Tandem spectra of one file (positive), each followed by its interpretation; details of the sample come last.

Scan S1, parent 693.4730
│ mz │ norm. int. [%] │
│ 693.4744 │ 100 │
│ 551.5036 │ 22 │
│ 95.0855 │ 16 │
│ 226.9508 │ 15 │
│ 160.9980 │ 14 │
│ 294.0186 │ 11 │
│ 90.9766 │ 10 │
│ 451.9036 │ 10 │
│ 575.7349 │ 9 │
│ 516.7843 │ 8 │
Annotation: Unassigned. Eluted at 17.9 min.

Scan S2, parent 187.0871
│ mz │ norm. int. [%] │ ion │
│ 187.0870 │ 100 │ C11H11N2O+ precursor │
│ 77.0386 │ 19 │ C6H5+ │
│ 92.0497 │ 14 │ C6H6N+ (loss of C5H5NO) │
│ 68.0496 │ 10 │ C4H6N+ │
│ 115.0542 │ 8 │ C9H7+ (loss of C2H4N2O) │
│ 130.0395 │ 6 │  │
│ 83.0843 │ 4 │  │
│ 65.0403 │ 4 │  │
│ 78.0418 │ 4 │  │
│ 158.0938 │ 4 │  │
Annotation: Ion C11H11N2O+, likely [M+H]+ of C11H10N2O; structure open. Confidence 0.90. Eluted at 23.4 min.
Candidates for C11H10N2O [M+H]+, with the chance of each: Deoxyvasicinone, O=c1c2ccccc2nc2n1CCC2, p=0.29; none of these, p=0.71

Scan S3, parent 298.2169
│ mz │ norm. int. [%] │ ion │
│ 298.2169 │ 100 │ C20H28NO+ precursor │
│ 172.0760 │ 53 │ C11H10NO+ │
│ 159.0684 │ 24 │ C10H9NO+• │
│ 145.0527 │ 7 │ C9H7NO+• │
│ 173.0794 │ 6 │  │
│ 130.0657 │ 5 │ C9H8N+ │
│ 160.0726 │ 4 │  │
│ 158.0593 │ 3 │ C10H8NO+ │
│ 120.0445 │ 3 │ C7H6NO+ │
│ 143.0722 │ 2 │  │
Annotation: Ion C20H28NO+, likely [M+H]+ of C20H27NO; structure open. Class: Quinolines and derivatives. Confidence 0.98. Eluted at 15.6 min.
Candidates for C20H27NO [M+H]+, with the chance of each: 2-[(Z)-undec-4-enyl]-1H-quinolin-4-one, CCCCCCC=CCCCc1cc(=O)c2ccccc2[nH]1, p=0.22; none of these, p=0.78

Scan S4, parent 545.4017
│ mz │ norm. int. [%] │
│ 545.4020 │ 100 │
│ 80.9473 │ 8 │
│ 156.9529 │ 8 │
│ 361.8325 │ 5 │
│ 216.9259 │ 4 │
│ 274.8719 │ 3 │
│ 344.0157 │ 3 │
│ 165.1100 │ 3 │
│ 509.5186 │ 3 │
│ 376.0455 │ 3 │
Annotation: No confident match or formula. Eluted at 19.2 min.

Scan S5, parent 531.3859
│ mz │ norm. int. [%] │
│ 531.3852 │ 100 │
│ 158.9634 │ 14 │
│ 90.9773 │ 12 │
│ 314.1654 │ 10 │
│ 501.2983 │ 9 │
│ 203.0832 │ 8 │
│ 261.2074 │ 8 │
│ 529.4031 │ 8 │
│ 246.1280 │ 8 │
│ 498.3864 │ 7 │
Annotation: No annotation. Eluted at 22.6 min.

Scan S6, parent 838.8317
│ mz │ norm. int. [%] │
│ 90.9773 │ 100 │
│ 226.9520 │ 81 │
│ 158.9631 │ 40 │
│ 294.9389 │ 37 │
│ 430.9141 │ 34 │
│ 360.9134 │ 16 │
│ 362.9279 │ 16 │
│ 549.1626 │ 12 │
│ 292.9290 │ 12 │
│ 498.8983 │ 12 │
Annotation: Unknown. Eluted at 22.8 min.

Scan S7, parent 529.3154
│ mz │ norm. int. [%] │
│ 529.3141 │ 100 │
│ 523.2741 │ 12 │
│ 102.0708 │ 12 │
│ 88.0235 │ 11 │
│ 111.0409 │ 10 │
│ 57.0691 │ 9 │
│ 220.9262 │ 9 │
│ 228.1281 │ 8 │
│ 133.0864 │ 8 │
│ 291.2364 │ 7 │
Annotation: Unassigned. Eluted at 17.3 min.

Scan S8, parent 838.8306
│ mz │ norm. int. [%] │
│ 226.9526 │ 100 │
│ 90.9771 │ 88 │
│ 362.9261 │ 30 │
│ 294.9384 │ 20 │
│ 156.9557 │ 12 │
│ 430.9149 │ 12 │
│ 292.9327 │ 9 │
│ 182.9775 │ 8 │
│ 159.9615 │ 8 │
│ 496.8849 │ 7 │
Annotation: No confident match or formula. Eluted at 22.5 min.

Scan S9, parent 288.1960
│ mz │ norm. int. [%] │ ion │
│ 288.1968 │ 100 │ C18H26NO2+ precursor │
│ 159.0679 │ 48 │ C10H9NO+• │
│ 186.0915 │ 17 │ C12H12NO+ │
│ 158.0604 │ 17 │ C10H8NO+ │
│ 130.0657 │ 16 │ C9H8N+ │
│ 172.0764 │ 14 │ C11H10NO+ │
│ 162.0563 │ 8 │  │
│ 120.0435 │ 7 │  │
│ 131.0685 │ 6 │  │
│ 144.0451 │ 6 │ C9H6NO+ │
Annotation: Ion formula C18H26NO2+; adduct and structure open. Class: Quinolines and derivatives. Confidence 1.00. Eluted at 14.9 min.

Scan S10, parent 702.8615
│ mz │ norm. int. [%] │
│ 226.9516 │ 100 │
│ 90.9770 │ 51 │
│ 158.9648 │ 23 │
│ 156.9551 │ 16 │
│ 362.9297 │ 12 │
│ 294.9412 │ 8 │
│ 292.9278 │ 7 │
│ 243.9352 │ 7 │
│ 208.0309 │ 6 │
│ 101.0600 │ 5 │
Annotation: No confident match or formula. Eluted at 21.9 min.

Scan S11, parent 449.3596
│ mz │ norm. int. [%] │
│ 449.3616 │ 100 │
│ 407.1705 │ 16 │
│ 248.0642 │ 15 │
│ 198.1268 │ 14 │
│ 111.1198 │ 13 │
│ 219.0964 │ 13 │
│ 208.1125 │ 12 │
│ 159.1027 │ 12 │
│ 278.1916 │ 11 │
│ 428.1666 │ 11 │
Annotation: Unassigned. Eluted at 22.9 min.

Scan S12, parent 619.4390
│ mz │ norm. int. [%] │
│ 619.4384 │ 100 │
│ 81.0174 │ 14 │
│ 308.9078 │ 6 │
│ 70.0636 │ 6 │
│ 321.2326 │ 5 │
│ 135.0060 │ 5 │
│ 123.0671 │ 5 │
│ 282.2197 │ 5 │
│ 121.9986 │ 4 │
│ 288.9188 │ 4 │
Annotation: Unknown. Eluted at 18.4 min.

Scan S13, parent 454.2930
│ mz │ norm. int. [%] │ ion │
│ 313.2741 │ 100 │ C19H37O3+ │
│ 62.0602 │ 32 │ C2H8NO+ │
│ 314.2764 │ 22 │  │
│ 282.2801 │ 17 │ C18H36NO+ │
│ 57.0696 │ 14 │ C4H9+ │
│ 216.0645 │ 11 │  │
│ 155.0125 │ 7 │  │
│ 173.0208 │ 7 │ C3H10O6P+ │
│ 71.0856 │ 6 │ C5H11+ │
│ 98.9855 │ 5 │  │
Annotation: LPE 16:0, C21H44NO7P, [M+H]+; lysophosphatidylethanolamine by its class-specific fragments. The spectrum gives chain length, not branching or attachment site. Eluted at 16.7 min.

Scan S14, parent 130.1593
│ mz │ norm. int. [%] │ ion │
│ 88.1118 │ 100 │ C5H14N+ (loss of C3H6) │
│ 130.1594 │ 60 │ C8H20N+ precursor │
│ 57.0696 │ 14 │ C4H9+ (loss of C4H11N) │
│ 89.1149 │ 9 │  │
Annotation: Ion formula C8H20N+; adduct and structure open. Class: Organonitrogen compounds. Confidence 1.00. Eluted at 21.3 min.

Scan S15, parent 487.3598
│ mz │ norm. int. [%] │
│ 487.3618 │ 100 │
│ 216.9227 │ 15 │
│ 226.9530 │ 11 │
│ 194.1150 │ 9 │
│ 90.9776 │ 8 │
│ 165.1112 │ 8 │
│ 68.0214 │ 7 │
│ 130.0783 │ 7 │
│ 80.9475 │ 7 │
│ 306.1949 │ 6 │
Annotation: No annotation. Eluted at 23.2 min.

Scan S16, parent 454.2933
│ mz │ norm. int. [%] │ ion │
│ 313.2744 │ 100 │ C19H37O3+ │
│ 314.2797 │ 25 │  │
│ 257.2476 │ 15 │ C16H33O2+ │
│ 67.0531 │ 11 │  │
│ 57.0700 │ 10 │ C4H9+ │
│ 89.0603 │ 8 │ C4H9O2+ │
│ 282.2763 │ 7 │  │
│ 99.1173 │ 7 │ C7H15+ │
│ 95.0862 │ 7 │ C7H11+ │
│ 155.1071 │ 7 │ C9H15O2+ │
Annotation: Lipid: LPE 16:0 (C21H44NO7P, [M+H]+). The spectrum gives chain length, not branching or attachment site. Eluted at 16.3 min.

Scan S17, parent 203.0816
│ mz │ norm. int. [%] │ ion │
│ 185.0714 │ 100 │ C11H9N2O+ (loss of H2O) │
│ 203.0817 │ 32 │ C11H11N2O2+ precursor │
│ 101.0425 │ 16 │  │
│ 106.0657 │ 16 │ C7H8N+ (loss of C4H3NO2) │
│ 56.9664 │ 15 │  │
│ 69.0714 │ 15 │  │
│ 84.9602 │ 11 │  │
│ 77.0398 │ 10 │  │
│ 71.0491 │ 10 │ C4H7O+ │
│ 115.0564 │ 9 │  │
Annotation: Ion C11H11N2O2+, likely [M+H]+ of C11H10N2O2; structure open. Confidence 0.90. Eluted at 18.5 min.
Candidates for C11H10N2O2 [M+H]+, with the chance of each: Vasicinone, O=c1c2ccccc2nc2n1CCC2O, p=0.39; 3,4-dihydrochromeno[3,4-d]imidazol-2-ylmethanol, OCc1nc2c([nH]1)COc1ccccc1-2, p=0.05; none of these, p=0.56

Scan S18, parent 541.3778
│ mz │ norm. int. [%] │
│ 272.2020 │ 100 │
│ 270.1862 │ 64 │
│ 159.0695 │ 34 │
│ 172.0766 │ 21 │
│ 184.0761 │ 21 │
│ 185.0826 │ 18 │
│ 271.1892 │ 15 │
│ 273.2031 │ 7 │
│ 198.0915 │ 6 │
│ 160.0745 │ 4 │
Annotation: Unknown. Eluted at 14.9 min.

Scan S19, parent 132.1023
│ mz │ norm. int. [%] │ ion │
│ 86.0965 │ 100 │ C5H12N+ (loss of CH2O2) │
│ 69.0705 │ 19 │ C5H9+ (loss of CH5NO2) │
│ 62.9818 │ 12 │  │
│ 107.9967 │ 10 │  │
│ 88.0204 │ 8 │  │
│ 88.0131 │ 7 │  │
│ 108.9862 │ 7 │  │
│ 60.9843 │ 6 │  │
│ 87.0970 │ 5 │  │
│ 91.0144 │ 5 │  │
Annotation: Ion C6H14NO2+, likely [M+H]+ of C6H13NO2; structure open. Class: Carboxylic acids and derivatives. Confidence 0.97. Eluted at 13.7 min.
Candidates for C6H13NO2 [M+H]+, with the chance of each: Leucine, CC(C)CC(N)C(=O)O, p=0.35; Isoleucine, CCC(C)C(N)C(=O)O, p=0.08; Norleucine, CCCCC(N)C(=O)O, p=0.05; none of these, p=0.52

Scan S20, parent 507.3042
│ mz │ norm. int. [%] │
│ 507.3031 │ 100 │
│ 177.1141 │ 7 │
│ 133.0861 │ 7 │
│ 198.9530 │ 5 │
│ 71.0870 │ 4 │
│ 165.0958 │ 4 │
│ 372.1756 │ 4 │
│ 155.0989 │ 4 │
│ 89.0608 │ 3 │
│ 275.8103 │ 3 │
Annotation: Not annotated. Eluted at 17.3 min.

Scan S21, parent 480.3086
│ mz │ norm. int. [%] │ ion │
│ 339.2900 │ 100 │ C21H39O3+ │
│ 62.0596 │ 49 │ C2H8NO+ │
│ 155.0102 │ 20 │ C3H8O5P+ │
│ 69.0701 │ 19 │ C5H9+ │
│ 340.2928 │ 18 │  │
│ 308.2943 │ 13 │ C20H38NO+ │
│ 98.9850 │ 13 │ H4O4P+ │
│ 55.0542 │ 11 │ C4H7+ │
│ 216.0633 │ 11 │ C5H15NO6P+ │
│ 83.0850 │ 10 │ C6H11+ │
Annotation: Fragments are those of a lysophosphatidylethanolamine. Mass fits LPE 18:1, C23H46NO7P, as [M+H]+. Eluted at 17.1 min.

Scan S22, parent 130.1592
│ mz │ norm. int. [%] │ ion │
│ 88.1116 │ 100 │ C5H14N+ (loss of C3H6) │
│ 130.1598 │ 76 │ C8H20N+ precursor │
│ 46.0643 │ 26 │ C2H8N+ (loss of C6H12) │
│ 90.0103 │ 10 │  │
│ 84.0798 │ 10 │  │
│ 60.0452 │ 9 │  │
│ 86.0997 │ 8 │  │
│ 83.0599 │ 7 │  │
│ 74.0958 │ 6 │ C4H12N+ (loss of C4H8) │
│ 62.9295 │ 6 │  │
Annotation: Ion formula C8H20N+; adduct and structure open. Class: Organonitrogen compounds. Confidence 0.99. Eluted at 22.3 min.

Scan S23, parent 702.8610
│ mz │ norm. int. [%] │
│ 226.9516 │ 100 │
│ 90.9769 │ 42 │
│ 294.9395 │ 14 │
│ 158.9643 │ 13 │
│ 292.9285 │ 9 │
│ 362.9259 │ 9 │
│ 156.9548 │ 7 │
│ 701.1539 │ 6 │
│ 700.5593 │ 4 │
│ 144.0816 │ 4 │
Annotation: Unknown. Eluted at 22.5 min.

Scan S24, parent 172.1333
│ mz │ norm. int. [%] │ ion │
│ 109.1014 │ 100 │ C8H13+ (loss of CH5NO2) │
│ 67.0538 │ 62 │ C5H7+ │
│ 83.0853 │ 20 │ C6H11+ (loss of C3H7NO2) │
│ 55.0542 │ 17 │ C4H7+ │
│ 71.0486 │ 13 │ C4H7O+ │
│ 59.0492 │ 13 │ C3H7O+ │
│ 95.0869 │ 12 │  │
│ 79.0537 │ 10 │ C6H7+ (loss of C3H11NO2) │
│ 110.1043 │ 9 │  │
│ 155.1079 │ 9 │  │
Annotation: Ion formula C9H18NO2+; adduct and structure open. Confidence 1.00. Eluted at 17.8 min.

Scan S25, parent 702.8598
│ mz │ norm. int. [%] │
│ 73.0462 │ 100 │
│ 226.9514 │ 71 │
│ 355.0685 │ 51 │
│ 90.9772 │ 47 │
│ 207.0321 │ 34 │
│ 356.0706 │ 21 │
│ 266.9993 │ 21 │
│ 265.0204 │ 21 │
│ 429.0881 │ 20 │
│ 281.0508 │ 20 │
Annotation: Not annotated. Eluted at 21.7 min.

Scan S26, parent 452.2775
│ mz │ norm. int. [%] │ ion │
│ 311.2590 │ 100 │ C19H35O3+ │
│ 312.2608 │ 19 │  │
│ 81.0704 │ 16 │ C6H9+ │
│ 55.0540 │ 15 │ C4H7+ │
│ 135.1166 │ 14 │ C10H15+ │
│ 69.0699 │ 13 │ C5H9+ │
│ 71.0851 │ 12 │ C5H11+ │
│ 57.0704 │ 12 │ C4H9+ │
│ 111.1181 │ 11 │  │
│ 175.0920 │ 8 │  │
Annotation: Lipid: LPE 16:1 (C21H42NO7P, [M+H]+). Eluted at 15.1 min.

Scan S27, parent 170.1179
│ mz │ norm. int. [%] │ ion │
│ 93.0701 │ 100 │ C7H9+ (loss of C2H7NO2) │
│ 109.1012 │ 35 │ C8H13+ (loss of CH3NO2) │
│ 79.0537 │ 30 │ C6H7+ (loss of C3H9NO2) │
│ 107.0856 │ 27 │ C8H11+ (loss of CH5NO2) │
│ 57.0328 │ 26 │ C3H5O+ │
│ 55.0553 │ 21 │ C4H7+ │
│ 109.0658 │ 20 │ C7H9O+ (loss of C2H7NO) │
│ 91.0550 │ 19 │ C7H7+ (loss of C2H9NO2) │
│ 67.0527 │ 18 │  │
│ 124.1116 │ 18 │ C8H14N+ (loss of CH2O2) │
Annotation: Ion formula C9H16NO2+; adduct and structure open. Confidence 0.99. Eluted at 17.6 min.

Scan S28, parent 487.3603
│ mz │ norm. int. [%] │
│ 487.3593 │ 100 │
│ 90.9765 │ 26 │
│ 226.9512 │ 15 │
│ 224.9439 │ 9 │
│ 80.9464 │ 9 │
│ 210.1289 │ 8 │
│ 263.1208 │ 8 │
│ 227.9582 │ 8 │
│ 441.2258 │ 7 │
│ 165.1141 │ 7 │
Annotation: Not annotated. Eluted at 22.4 min.

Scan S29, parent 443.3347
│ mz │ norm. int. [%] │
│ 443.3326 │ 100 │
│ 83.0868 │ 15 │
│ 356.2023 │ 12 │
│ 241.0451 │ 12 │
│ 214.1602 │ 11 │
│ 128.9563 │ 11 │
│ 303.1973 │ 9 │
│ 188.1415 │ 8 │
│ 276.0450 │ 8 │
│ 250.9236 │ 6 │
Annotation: Unknown. Eluted at 20.2 min.

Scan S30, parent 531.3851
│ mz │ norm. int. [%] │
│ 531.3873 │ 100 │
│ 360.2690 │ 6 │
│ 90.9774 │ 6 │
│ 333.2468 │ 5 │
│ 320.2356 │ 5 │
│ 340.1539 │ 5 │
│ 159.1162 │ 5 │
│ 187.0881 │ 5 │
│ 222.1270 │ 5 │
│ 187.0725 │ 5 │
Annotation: Unknown. Eluted at 22.8 min.

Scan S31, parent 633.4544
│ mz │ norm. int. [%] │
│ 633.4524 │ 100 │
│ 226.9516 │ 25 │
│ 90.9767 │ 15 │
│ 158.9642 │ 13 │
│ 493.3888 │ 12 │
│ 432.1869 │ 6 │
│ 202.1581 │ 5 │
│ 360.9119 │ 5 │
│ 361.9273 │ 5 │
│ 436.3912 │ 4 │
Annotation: Not annotated. Eluted at 19.2 min.

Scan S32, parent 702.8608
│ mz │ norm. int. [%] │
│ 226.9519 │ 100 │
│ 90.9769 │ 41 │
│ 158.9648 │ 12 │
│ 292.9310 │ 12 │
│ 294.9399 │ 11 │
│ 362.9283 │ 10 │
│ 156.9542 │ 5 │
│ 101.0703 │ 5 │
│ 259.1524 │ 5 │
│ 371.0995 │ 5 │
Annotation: No annotation. Eluted at 22.3 min.

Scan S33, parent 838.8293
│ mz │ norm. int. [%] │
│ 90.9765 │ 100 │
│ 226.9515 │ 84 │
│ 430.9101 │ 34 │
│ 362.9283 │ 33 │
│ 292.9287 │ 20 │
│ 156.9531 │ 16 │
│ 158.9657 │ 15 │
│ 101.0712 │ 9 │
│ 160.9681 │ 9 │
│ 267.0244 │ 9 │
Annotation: No annotation. Eluted at 22.1 min.

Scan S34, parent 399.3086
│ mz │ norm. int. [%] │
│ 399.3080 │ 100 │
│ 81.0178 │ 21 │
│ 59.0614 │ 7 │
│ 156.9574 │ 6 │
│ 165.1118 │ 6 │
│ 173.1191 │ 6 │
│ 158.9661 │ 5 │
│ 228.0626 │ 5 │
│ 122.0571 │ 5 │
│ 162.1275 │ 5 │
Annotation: Unknown. Eluted at 22.3 min.

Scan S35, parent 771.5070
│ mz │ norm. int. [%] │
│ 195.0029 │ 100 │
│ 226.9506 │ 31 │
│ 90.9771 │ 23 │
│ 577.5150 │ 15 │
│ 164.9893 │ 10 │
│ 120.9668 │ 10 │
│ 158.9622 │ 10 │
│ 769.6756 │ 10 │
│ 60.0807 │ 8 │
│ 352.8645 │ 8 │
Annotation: Unassigned. Eluted at 18.8 min.

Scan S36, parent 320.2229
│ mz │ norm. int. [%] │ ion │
│ 120.0810 │ 100 │ C8H10N+ phenylalanine immonium │
│ 166.0858 │ 35 │ C9H12NO2+ (piece *NC(Cc1ccccc1)C(=O)O) │
│ 71.0853 │ 19 │ C5H11+ (piece *CCCCC) │
│ 85.1013 │ 11 │ C6H13+ │
│ 57.0699 │ 6 │ C4H9+ (piece *CCCC) │
│ 121.0847 │ 5 │  │
│ 149.0582 │ 3 │  │
│ 79.0583 │ 3 │  │
│ 235.9795 │ 3 │  │
Annotation: [M+H]+, C19H29NO3, CCCCCCCCCC(=O)NC(Cc1ccccc1)C(=O)O, Phe-C10:0 [level 2]. Eluted at 15.4 min.

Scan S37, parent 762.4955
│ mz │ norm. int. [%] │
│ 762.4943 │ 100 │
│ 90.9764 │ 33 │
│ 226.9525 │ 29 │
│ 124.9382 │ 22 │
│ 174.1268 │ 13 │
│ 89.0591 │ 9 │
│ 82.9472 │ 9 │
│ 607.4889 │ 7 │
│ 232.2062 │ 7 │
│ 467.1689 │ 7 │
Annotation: Unknown. Eluted at 21.2 min.

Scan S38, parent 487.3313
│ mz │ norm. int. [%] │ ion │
│ 244.1700 │ 100 │ C16H22NO+ │
│ 159.0681 │ 37 │ C10H9NO+• │
│ 172.0761 │ 13 │ C11H10NO+ │
│ 245.1725 │ 12 │  │
│ 160.0729 │ 3 │  │
Annotation: Ion formula C32H43N2O2+; adduct and structure open. Class: Quinolines and derivatives. Confidence 0.99. Eluted at 13.1 min.

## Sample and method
Source: Pseudomonas aeruginosa
Instrument: timsTOF Pro
Material: bacterial cell pellet
Time: grown to OD600 about 2
Medium: LB medium
Strain: isolate CH4528
Extract: methanol
Method: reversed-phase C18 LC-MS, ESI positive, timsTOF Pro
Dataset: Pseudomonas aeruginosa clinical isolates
Keywords: Pseudomonas aeruginosa
Repository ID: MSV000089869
